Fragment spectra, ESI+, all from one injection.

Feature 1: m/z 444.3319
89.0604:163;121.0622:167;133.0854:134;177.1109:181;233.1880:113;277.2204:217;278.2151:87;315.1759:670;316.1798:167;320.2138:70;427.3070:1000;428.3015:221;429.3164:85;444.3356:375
Composition C24H46NO6+; not identified further. Estimated probability 0.97. It comes off at 8.2 min.
Peaks: 233.1880: C16H25O+; 315.1759: C16H27O6+; 427.3070: C24H43O6+; 428.3015: C23H42NO6+; 444.3356: C24H46NO6+ (precursor)

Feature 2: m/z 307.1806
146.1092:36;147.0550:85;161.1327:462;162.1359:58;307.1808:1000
Putatively Fenazaquin (C20H22N2O, [M+H]+): C(C)(C)(C)c1ccc(CCOc2ncnc3ccccc23)cc1. Class: Organoheterocyclic compounds / Diazanaphthalenes. It comes off at 8.2 min.
Peaks: 147.0550: C8H7N2O+; 161.1327: C12H17+; 307.1808: C20H23N2O+ (precursor)

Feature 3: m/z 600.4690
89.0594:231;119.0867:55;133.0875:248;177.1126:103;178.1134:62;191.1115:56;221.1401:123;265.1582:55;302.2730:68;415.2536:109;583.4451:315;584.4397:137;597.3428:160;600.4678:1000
Composition C30H66NO10+; not identified further. Likely class: Organooxygen compounds. Estimated probability 1.00. It comes off at 8.4 min.
Peaks: 89.0594: C4H9O2+; 177.1126: C8H17O4+; 265.1582: C19H21O+; 415.2536: C18H39O10+; 583.4451: C30H63O10+; 584.4397: C29H62NO10+; 600.4678: C30H66NO10+ (precursor)

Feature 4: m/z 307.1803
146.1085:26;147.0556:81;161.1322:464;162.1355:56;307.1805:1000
Composition C20H23N2O+; not identified further. Likely class: Diazanaphthalenes. Estimated probability 1.00. It comes off at 8.3 min.
Peaks: 147.0556: C8H7N2O+; 161.1322: C12H17+; 307.1805: C20H23N2O+ (precursor)

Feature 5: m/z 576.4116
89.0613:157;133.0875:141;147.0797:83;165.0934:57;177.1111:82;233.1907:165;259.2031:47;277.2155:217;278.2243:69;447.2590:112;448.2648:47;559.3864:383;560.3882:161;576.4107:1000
Composition C30H58NO9+; not identified further. Likely class: Benzene and substituted derivatives. Estimated probability 1.00. It comes off at 8.1 min.
Peaks: 147.0797: C10H11O+; 177.1111: C8H17O4+; 233.1907: C16H25O+; 259.2031: C18H27O+; 277.2155: C18H29O2+; 447.2590: C22H39O9+; 559.3864: C30H55O9+; 576.4107: C30H58NO9+ (precursor)

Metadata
Organism: Citrus sinensis
Mass spectrometer: maXis 4G
This injection: extract: ethanol (100%); material: leaf
Dataset: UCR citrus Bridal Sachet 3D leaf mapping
